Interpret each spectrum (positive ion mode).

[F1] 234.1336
strong (>30%): 104.0706 [C4H10NO2+ (loss of C6H10O3)] 86.0601 [C4H8NO+ (loss of C6H12O4)] 74.0603
medium (5-30%): 234.1333 [C10H20NO5+ precursor] 216.1233 [C10H18NO4+ (loss of H2O)] 198.1125 [C10H16NO3+ (loss of 2 H2O)] 187.1441 132.1019 130.0499 [C5H8NO3+ (loss of C5H12O2)] 87.0441 [C4H7O2+ (loss of C6H13NO3)] 86.0965
weak (<5%): 95.0492 [C6H7O+ (loss of C4H13NO4)] 85.0649 [C5H9O+ (loss of C5H11NO4)] 56.0499
Interpretation: Formula C10H19NO5, ion [M+H]+. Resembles Hopantenic acid (CC(C)(CO)C(O)C(=O)NCCCC(=O)O) but not peak for peak; possibly an isomer. Retention 40 s.

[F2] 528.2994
strong (>30%): 510.2882 [C27H44NO6S+ (loss of H2O)] 430.3315 [C27H44NO3+ (loss of H2O4S)] 412.3209
medium (5-30%): 511.2919 413.3236 133.0859 128.0706 [C6H10NO2+] 100.0757 [C5H10NO+] 89.0597 87.0440 [C4H7O2+] 70.0653 [C4H8N+]
weak (<5%): 431.3360 177.1121 86.0965
Interpretation: Likely formula C27H45NO7S ([M+H]+, ion C27H46NO7S+). Class: Steroids and steroid derivatives. (p = 0.92). Retention 201 s.

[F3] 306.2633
strong (>30%): 306.2632 [C16H36NO4+ precursor] 244.2270 [C14H30NO2+ (loss of C2H6O2)]
medium (5-30%): 200.2008 [C12H26NO+ (loss of C4H10O3)] 88.0757 [C4H10NO+] 70.0654 [C4H8N+]
weak (<5%): 288.2524 [C16H34NO3+ (loss of H2O)] 258.2428 [C15H32NO2+ (loss of CH4O2)] 245.2302 162.0916 156.1748 146.1176 [C7H16NO2+ (loss of C9H20O2)] 132.1019 [C6H14NO2+ (loss of C10H22O2)] 102.0913 [C5H12NO+] 86.0965 [C5H12N+]
Interpretation: Ion formula C16H36NO4+; adduct and structure open. (p = 0.99). Retention 223 s.

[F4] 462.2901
strong (>30%): 133.0859 89.0597 [C4H9O2+]
medium (5-30%): 445.2646 [C19H41O11+ (loss of NH3)] 177.1121 [C8H17O4+] 145.0859 101.0597 87.0441 [C4H7O2+] 57.0340
weak (<5%): 251.1489 239.1490 207.1226 195.1227 189.1122 151.0965
Interpretation: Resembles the [M+NH4]+ spectrum of undecaethylene glycol (OCCOCCOCCOCCOCCOCCOCCOCCOCCOCCOCCO, m/z 520.3328); the precursor differs by -C3H6O. That gives C19H40O11 ([M+NH4]+). Treat the relationship as a lead only. Retention 149 s.

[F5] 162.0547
strong (>30%): 162.0550 [C9H8NO2+ precursor] 118.0651 [C8H8N+ (loss of CO2)]
medium (5-30%): 144.0444 [C9H6NO+ (loss of H2O)] 116.0495 [C8H6N+ (loss of CH2O2)]
weak (<5%): 134.0601 [C8H8NO+ (loss of CO)] 119.0685 97.9913 91.0542 [C7H7+ (loss of C2HNO2)] 56.9652
Interpretation: [M+H]+, C9H7NO2, O=C(O)c1c[nH]c2ccccc12, Indole-3-carboxylic acid [level 2]. Retention 176 s.

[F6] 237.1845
strong (>30%): 237.1844 [C15H25O2+ precursor] 121.1013 [C9H13+ (loss of C6H12O2)] 109.1013 [C8H13+ (loss of C7H12O2)] 95.0856 [C7H11+ (loss of C8H14O2)] 81.0701 [C6H9+ (loss of C9H16O2)]
medium (5-30%): 177.1638 [C13H21+ (loss of C2H4O2)] 139.1118 [C9H15O+ (loss of C6H10O)] 137.1326 [C10H17+ (loss of C5H8O2)] 123.1169 [C9H15+ (loss of C6H10O2)] 107.0856 [C8H11+ (loss of C7H14O2)] 97.1013 [C7H13+ (loss of C8H12O2)] 83.0857 [C6H11+ (loss of C9H14O2)] 69.0703 [C5H9+ (loss of C10H16O2)] 67.0546 [C5H7+ (loss of C10H18O2)]
Interpretation: Ion formula C15H25O2+; adduct and structure open. (p = 1.00). Retention 186 s.

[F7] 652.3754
strong (>30%): 133.0859 89.0597 [C4H9O2+]
medium (5-30%): 503.3062 [C22H47O12+ (loss of C5H11NO4)] 177.1122 [C8H17O4+] 87.0441 [C4H7O2+]
weak (<5%): 447.3468 283.1743 221.1385 175.0964 134.0892 131.0703 107.0703 90.0630 73.0651
Interpretation: Likely formula C27H54O16 ([M+NH4]+, ion C27H58NO16+). (p = 0.96). Retention 168 s.
Possible structures for C27H54O16 [M+NH4]+ (probability): 13% OCCOCCOCCOCCOCCOCCOCCOCCOCCOCCOCCOC1OCC(O)C(O)C1O (in silico) | 3% OCCOCCOCCOCCOCCOCCOCCOCCOCCOCCOCCOC1OC(CO)C(O)C1O (in silico) | 3% COC(=O)C(O)C(O)COCCOCCOCCOCCOCCOCCOCCOCCOCCOCCOCCO (in silico) | 81% none of these

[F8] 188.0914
strong (>30%): 142.0862 [C7H12NO2+ (loss of CH2O2)] 114.0549 [C5H8NO2+ (loss of C3H6O2)] 70.0654 [C4H8N+ (loss of C4H6O4)]
medium (5-30%): 98.0964 [C6H12N+ (loss of C2H2O4)]
weak (<5%): 188.0915 [C8H14NO4+ precursor] 146.0809 143.0898 142.1588 142.0497 115.0584 86.0964 84.9597 56.9652
Interpretation: Likely formula C8H13NO4 ([M+H]+, ion C8H14NO4+). (p = 0.98). Retention 142 s.

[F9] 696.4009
strong (>30%): 133.0859 89.0598 [C4H9O2+]
medium (5-30%): 547.3325 [C24H51O13+ (loss of C5H11NO4)] 177.1122 [C8H17O4+] 87.0442 [C4H7O2+]
weak (<5%): 447.3468 283.1744 221.1386 175.0964 131.0706 117.0911 107.0702 90.0632 73.0650
Interpretation: Likely formula C29H58O17 ([M+NH4]+, ion C29H62NO17+). Class: Organooxygen compounds. (p = 0.96). Retention 175 s.
Possible structures for C29H58O17 [M+NH4]+ (probability): 14% OCCOCCOCCOCCOCCOCCOCCOCCOCCOCCOCCOCCOC1OCC(O)C(O)C1O (in silico) | 4% OCCOCCOCCOCCOCCOCCOCCOCCOCCOCCOCCOCCOC1OC(CO)C(O)C1O (in silico) | 82% none of these

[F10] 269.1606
strong (>30%): 110.0713 [C5H8N3+ (loss of C7H13NO3)]
medium (5-30%): 269.1593 [C12H21N4O3+ precursor] 251.1484 223.1573 219.0176 205.0982 [C11H13N2O2+ (loss of CH8N2O)] 178.0862 [C10H12NO2+ (loss of C2H9N3O)] 156.0767 [C6H10N3O2+ (loss of C6H11NO)] 138.0658 [C6H8N3O+ (loss of C6H13NO2)] 126.0911 [C7H12NO+ (loss of C5H9N3O2)] 124.0759 [C7H10NO+ (loss of C5H11N3O2)] 84.9596 70.0656 [C4H8N+ (loss of C8H13N3O3)] 56.9651
Interpretation: Likely formula C12H20N4O3 ([M+H]+, ion C12H21N4O3+). (p = 0.97). Retention 110 s.

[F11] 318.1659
strong (>30%): 318.1677 [C13H24N3O6+ precursor] 276.0752 201.1233 [C9H17N2O3+ (loss of C4H7NO3)] 86.0965 [C5H12N+]
medium (5-30%): 272.1245 [C11H18N3O5+ (loss of C2H6O)] 261.1306 200.1395 [C9H18N3O2+ (loss of C4H6O4)] 183.1125 [C9H15N2O2+ (loss of C4H9NO4)] 146.0601 [C9H8NO+ (loss of C4H16N2O5)] 143.1180 [C7H15N2O+ (loss of C6H9NO5)] 90.0550 [C3H8NO2+] 81.0337 [C5H5O+] 72.0811 [C4H10N+] 70.0654 [C4H8N+]
Interpretation: Likely formula C13H23N3O6 ([M+H]+, ion C13H24N3O6+). (p = 0.99). Retention 34 s.
Possible structures for C13H23N3O6 [M+H]+ (probability): 9% Asp-Ile-Ala, CCC(C)C(NC(=O)C(N)CC(=O)O)C(=O)NC(C)C(=O)O | 6% Leu-Asp-Ala, CC(C)CC(N)C(=O)NC(CC(=O)O)C(=O)NC(C)C(=O)O | 3% Asp-Leu-Ala, CC(C)CC(NC(=O)C(N)CC(=O)O)C(=O)NC(C)C(=O)O | 3% Ile-Asp-Ala, CCC(C)C(N)C(=O)NC(CC(=O)O)C(=O)NC(C)C(=O)O | 79% none of these

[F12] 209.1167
strong (>30%): 209.1163 [C12H17O3+ precursor] 191.1064 [C12H15O2+ (loss of H2O)] 184.9693 163.1117 [C11H15O+ (loss of CH2O2)] 149.0961 [C10H13O+ (loss of C2H4O2)] 145.1012 [C11H13+ (loss of CH2O2 + H2O)] 131.0855 [C10H11+ (loss of C2H6O3)] 121.0648 [C8H9O+ (loss of C4H8O2)] 107.0855 [C8H11+ (loss of C4H6O3)]
medium (5-30%): 185.9691 121.1012 [C9H13+ (loss of C3H4O3)] 105.0699 [C8H9+ (loss of C4H8O3)] 93.0699 [C7H9+ (loss of C5H8O3)] 71.0494 [C4H7O+ (loss of C8H10O2)]
Interpretation: Ion formula C12H17O3+; adduct and structure open. (p = 1.00). Retention 148 s.

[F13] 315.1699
strong (>30%): 315.1699 [C18H23N2O3+ precursor] 239.1543 [C16H19N2+ (loss of C2H4O3)]
medium (5-30%): 298.1671 [C18H22N2O2+•] 240.1578 238.1466 [C16H18N2+•] 223.1232 [C15H15N2+ (loss of C3H8O3)]
weak (<5%): 299.1702 255.1493 [C16H19N2O+ (loss of C2H4O2)] 237.1386 [C16H17N2+ (loss of C2H6O3)] 196.1123 195.1044 149.0600 144.0809 133.0649
Interpretation: Likely formula C18H22N2O3 ([M+H]+, ion C18H23N2O3+). (p = 0.91). Retention 194 s.
Possible structures for C18H22N2O3 [M+H]+ (probability): 17% CC(=O)OC1C(C)C[N+](C)([O-])C2Cc3c[nH]c4cccc(c34)C12 (in silico) | 11% CC(=O)OCC1CC2c3cccc4[nH]cc(c34)CC2[N+](C)([O-])C1 | 72% none of these

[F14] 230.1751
strong (>30%): 184.1695 [C11H22NO+ (loss of CH2O2)]
medium (5-30%): 230.1749 [C12H24NO3+ precursor] 185.1732 166.1590 133.1011 86.0965 [C5H12N+ (loss of C7H12O3)] 72.0810 [C4H10N+ (loss of C8H14O3)]
weak (<5%): 211.1326 193.1223 151.1118 135.1167 134.1045 70.0653 69.0702 [C5H9+ (loss of C7H15NO3)]
Interpretation: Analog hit: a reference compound | CCC=CCCCNC(C(=O)O)C(C)C | [M+H]+ | delta +15.9949 | +O. That gives C12H23NO3 ([M+H]+). The scaffold is a hypothesis. Retention 159 s.

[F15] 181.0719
strong (>30%): 181.0720 [C7H9N4O2+ precursor]
medium (5-30%): 138.0661 [C6H8N3O+ (loss of HNCO)] 137.0822 [C6H9N4+ (loss of CO2)]
weak (<5%): 164.0704 163.0615 [C7H7N4O+ (loss of H2O)] 136.0758 135.0664 [C6H7N4+ (loss of CH2O2)] 126.0439 122.0595 110.0713 [C5H8N3+ (loss of C2HNO2)] 108.0555 [C5H6N3+ (loss of C2H3NO2)] 85.0649 81.0336 70.0654
Interpretation: Tentative: Theobromine (C7H8N4O2, [M+H]+), Cn1cnc2c1c(=O)[nH]c(=O)n2C, or a close isomer. Retention 32 s.

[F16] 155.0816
strong (>30%): 155.0813 [C7H11N2O2+ precursor] 137.0709 [C7H9N2O+ (loss of H2O)]
medium (5-30%): 136.0757 127.0501 [C5H7N2O2+ (loss of C2H4)] 126.0550 [C6H8NO2+ (loss of CH3N)] 125.0709 [C6H9N2O+ (loss of CH2O)] 110.0711 110.0598 [C6H8NO+ (loss of CH3NO)] 109.0761 [C6H9N2+ (loss of CH2O2)] 108.0684 [C6H8N2+•] 82.0652 [C5H8N+ (loss of C2H3NO2)] 79.0544 [C6H7+ (loss of CH4N2O2)] 70.0654 [C4H8N+ (loss of C3H3NO2)] 58.0656 [C3H8N+ (loss of C4H3NO2)]
Interpretation: Likely formula C7H10N2O2 ([M+H]+, ion C7H11N2O2+). (p = 0.90). Retention 25 s.

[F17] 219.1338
strong (>30%): 173.1279 [C8H17N2O2+ (loss of CH2O2)] 132.1019 [C6H14NO2+ (loss of C3H5NO2)] 86.0965 [C5H12N+ (loss of C4H7NO4)] 60.0448 [C2H6NO+ (loss of C7H13NO3)]
medium (5-30%): 219.1343 [C9H19N2O4+ precursor] 200.1280 191.0590 189.0435 172.1332 146.0600 139.0515 90.0549 [C3H8NO2+ (loss of C6H11NO2)] 74.0603 [C3H8NO+ (loss of C6H11NO3)] 56.9652
Interpretation: Likely formula C9H18N2O4 ([M+H]+, ion C9H19N2O4+). (p = 0.94). Retention 39 s.

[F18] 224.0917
strong (>30%): 144.0807 [C10H10N+ (loss of CH4O4)] 124.0393 [C6H6NO2+ (loss of C5H8O2)]
medium (5-30%): 224.0919 [C11H14NO4+ precursor] 180.1019 [C10H14NO2+ (loss of CO2)] 178.1589 178.0861 [C10H12NO2+ (loss of CH2O2)] 177.0220 150.0912 [C9H12NO+ (loss of C2H2O3)] 145.0843 138.0548 [C7H8NO2+ (loss of C4H6O2)] 120.0807 [C8H10N+ (loss of C3H4O4)] 101.0597 [C5H9O2+ (loss of C6H5NO2)] 83.0492 [C5H7O+ (loss of C6H7NO3)] 55.0547 [C4H7+ (loss of C7H7NO4)]
Interpretation: Likely formula C11H14NO4 ([M]+, ion C11H14NO4+). (p = 0.72). Retention 141 s.
Possible structures for C11H14NO4 [M]+ (probability): 15% O=C(O)CCCC[n+]1cccc(C(=O)O)c1 (in silico) | 85% none of these

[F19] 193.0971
strong (>30%): 193.0972 [C10H13N2O2+ precursor] 147.0916 [C9H11N2+ (loss of CH2O2)]
medium (5-30%): 165.1022 [C9H13N2O+ (loss of CO)] 146.0600 [C9H8NO+ (loss of CH5NO)] 133.1011
weak (<5%): 189.0436 163.0611 148.0998 [C9H12N2+•] 147.0641 141.0477 105.0701 91.0542 84.9598 56.9652
Interpretation: Ion formula C10H13N2O2+; adduct and structure open. (p = 0.99). Retention 130 s.

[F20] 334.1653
strong (>30%): 281.1170 [C18H17O3+ (loss of 2 H2O + NH3)] 133.0648 [C9H9O+]
medium (5-30%): 282.1195 263.1065 [C18H15O2+ (loss of H9NO3)] 205.0863 [C12H13O3+ (loss of C6H11NO2)] 190.9531 187.0751 [C12H11O2+ (loss of C6H13NO3)] 172.9428 161.0597 [C10H9O2+ (loss of C8H15NO3)] 145.0650 [C10H9O+ (loss of C8H15NO4)] 107.0492 [C7H7O+] 89.0598 86.0966 70.0655
Interpretation: Likely formula C18H20O5 ([M+NH4]+, ion C18H24NO5+). (p = 0.95). Retention 195 s.

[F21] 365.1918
strong (>30%): 281.1494 [C14H21N2O4+ (loss of CH8O4)] 245.1494 [C11H21N2O4+ (loss of C4H8O4)] 203.1390 [C9H19N2O3+ (loss of C6H10O5)] 132.1018 [C6H14NO2+] 128.1071 [C7H14NO+] 86.0965 [C5H12N+] 86.0601 [C4H8NO+]
medium (5-30%): 261.1306 199.1437 [C10H19N2O2+ (loss of C5H10O6)] 188.0914 [C8H14NO4+ (loss of C7H15NO4)] 157.1335 [C8H17N2O+] 85.0284 [C4H5O2+] 70.0654 [C4H8N+] 58.0656 [C3H8N+]
Interpretation: Likely formula C15H28N2O8 ([M+H]+, ion C15H29N2O8+). (p = 0.93). Retention 64 s.

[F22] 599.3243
strong (>30%): 599.3260 [C25H52NaO14+ precursor]
medium (5-30%): 271.1301 182.0818 164.0704 89.0599 [C4H9O2+]
weak (<5%): 321.1228 277.0944 249.1166 233.0706 207.0538 133.0858 97.0762 86.0965 70.0655
Interpretation: Likely formula C25H52O14 ([M+Na]+, ion C25H52NaO14+). Another ion of the same compound would help confirm this. (p = 0.92). Retention 170 s.

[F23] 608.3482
strong (>30%): 133.0860 89.0598 [C4H9O2+]
medium (5-30%): 459.2803 [C20H43O11+ (loss of C5H11NO4)] 177.1122 [C8H17O4+] 87.0442 [C4H7O2+]
weak (<5%): 447.3479 283.1746 221.1387 175.0967 134.0895 131.0704 107.0703 90.0630 73.0651
Interpretation: Likely formula C25H50O15 ([M+NH4]+, ion C25H54NO15+). (p = 0.93). Retention 162 s.
Possible structures for C25H50O15 [M+NH4]+ (probability): 13% OCCOCCOCCOCCOCCOCCOCCOCCOCCOCCOC1OCC(O)C(O)C1O (in silico) | 6% OCCOCCOCCOCCOCCOCCOCCOCCOCCOCCOC1OC(CO)C(O)C1O (in silico) | 4% O=C(O)OCCOCCOCCOCCOCCOCCOCCOCCOCCOCCOCCOCCO | 77% none of these

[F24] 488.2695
strong (>30%): 133.0859 103.0389 [C4H7O3+] 89.0597 [C4H9O2+]
medium (5-30%): 488.2679 [C20H42NO12+ precursor] 235.1175 [C10H19O6+] 227.1042 191.0912 [C8H15O5+] 177.1124 [C8H17O4+] 147.0652 [C6H11O4+] 103.0753 [C5H11O2+] 87.0441 [C4H7O2+] 74.0967 74.0603 72.0810
Interpretation: Ion formula C20H42NO12+; adduct and structure open. Class: Carboxylic acids and derivatives. (p = 0.92). Retention 154 s.

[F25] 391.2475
strong (>30%): 149.0234 [C8H5O3+]
medium (5-30%): 373.2377 [C23H33O4+ (loss of H2O)] 373.1711 351.1510 297.1847 [C20H25O2+ (loss of C3H10O3)] 167.0339 [C8H7O4+] 107.0855 [C8H11+] 95.0855 [C7H11+] 93.0699 [C7H9+] 89.0597 86.0964 81.0700 [C6H9+] 71.0858 [C5H11+] 57.0704 [C4H9+]
Interpretation: Ion formula C23H35O5+; adduct and structure open. (p = 1.00). Retention 243 s.

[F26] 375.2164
strong (>30%): 375.2167 [C22H31O5+ precursor] 329.2107 [C21H29O3+ (loss of CH2O2)] 311.1998 [C21H27O2+ (loss of CH2O2 + H2O)] 169.1011 [C13H13+]
medium (5-30%): 330.2141 293.1892 [C21H25O+ (loss of CH6O4)] 235.1480 223.1482 [C17H19+ (loss of C5H12O5)] 185.0960 [C13H13O+ (loss of C9H18O4)] 179.1065 [C11H15O2+ (loss of C11H16O3)] 161.0961 [C11H13O+] 133.1011 109.1011 [C8H13+] 62.0604
Interpretation: Ion formula C22H31O5+; adduct and structure open. (p = 1.00). Retention 237 s.

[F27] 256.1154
strong (>30%): 256.1144 [C10H19NNaO5+ precursor] 239.1490 133.0859 89.0597 [C4H9O2+ (loss of C6H10NNaO3)]
medium (5-30%): 250.9385 238.1050 [C10H17NNaO4+ (loss of H2O)] 232.9281 210.0875 204.9331 176.9382 158.9277 126.0525 [C4H9NNaO2+ (loss of C6H10O3)] 110.0964 [C7H12N+ (loss of C3H7NaO5)] 84.9597
Interpretation: Likely formula C10H19NO5 ([M+Na]+, ion C10H19NNaO5+). (p = 0.93). Retention 59 s.
Possible structures for C10H19NO5 [M+Na]+ (probability): 28% Hopantenic acid, CC(C)(CO)C(O)C(=O)NCCCC(=O)O | 8% CC(CNC(=O)C(O)C(C)(C)CO)C(=O)O | 64% none of these

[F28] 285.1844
strong (>30%): 285.1845 [C19H25O2+ precursor] 239.1794 [C18H23+ (loss of CH2O2)] 183.1169 [C14H15+ (loss of C5H10O2)] 107.0855 [C8H11+ (loss of C11H14O2)]
medium (5-30%): 229.1222 [C15H17O2+ (loss of C4H8)] 211.1481 [C16H19+ (loss of C3H6O2)] 197.1324 [C15H17+ (loss of C4H8O2)] 191.1065 [C12H15O2+ (loss of C7H10)] 145.1012 [C11H13+ (loss of C8H12O2)] 131.0855 [C10H11+ (loss of C9H14O2)] 123.1168 [C9H15+ (loss of C10H10O2)] 95.0855 [C7H11+ (loss of C12H14O2)] 93.0699 [C7H9+ (loss of C12H16O2)] 81.0700 [C6H9+]
Interpretation: Ion formula C19H25O2+; adduct and structure open. (p = 1.00). Retention 205 s.

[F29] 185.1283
strong (>30%): 185.1273 [C9H17N2O2+ precursor] 126.0542 [C6H8NO2+ (loss of C3H9N)]
medium (5-30%): 168.0654 140.0705 [C7H10NO2+ (loss of C2H7N)] 139.1228 [C8H15N2+ (loss of CH2O2)] 138.0912 [C8H12NO+ (loss of CH5NO)] 126.0913 [C7H12NO+ (loss of C2H5NO)] 124.0757 [C7H10NO+ (loss of C2H7NO)] 102.0913 [C5H12NO+ (loss of C4H5NO)] 97.0648 [C6H9O+ (loss of C3H8N2O)] 84.9598 84.0445 [C4H6NO+ (loss of C5H11NO)] 72.0810 [C4H10N+ (loss of C5H7NO2)] 70.0654 [C4H8N+ (loss of C5H9NO2)]
Interpretation: Ion formula C9H17N2O2+; adduct and structure open. (p = 0.96). Retention 29 s.

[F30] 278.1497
strong (>30%): 278.1495 [C14H20N3O3+ precursor]
medium (5-30%): 260.1390 [C14H18N3O2+ (loss of H2O)] 230.1749 204.0437 146.0923 [C5H12N3O2+ (loss of C9H8O)] 131.0603 [C8H7N2+ (loss of C6H13NO3)] 120.0807 [C8H10N+ (loss of C6H10N2O3)] 106.0651 [C7H8N+ (loss of C7H12N2O3)] 105.0698 [C8H9+ (loss of C6H11N3O3)] 87.0441 [C4H7O2+ (loss of C10H13N3O)]
weak (<5%): 217.0974 [C12H13N2O2+ (loss of C2H7NO)] 166.0863 [C9H12NO2+ (loss of C5H8N2O)] 133.0648 [C9H9O+ (loss of C5H11N3O2)] 124.0869 [C6H10N3+ (loss of C8H10O3)]
Interpretation: Tentative composition C14H20N3O3+. (p = 0.51). Retention 147 s.

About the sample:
Sample origin: Homo sapiens
Instrument: Q Exactive
Study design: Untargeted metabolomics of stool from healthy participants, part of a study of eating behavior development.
Extract: ethanol-water (9:1)
Clinical group: healthy
Method: C18 RP-UHPLC, Q Exactive, positive mode
Material: stool
Project: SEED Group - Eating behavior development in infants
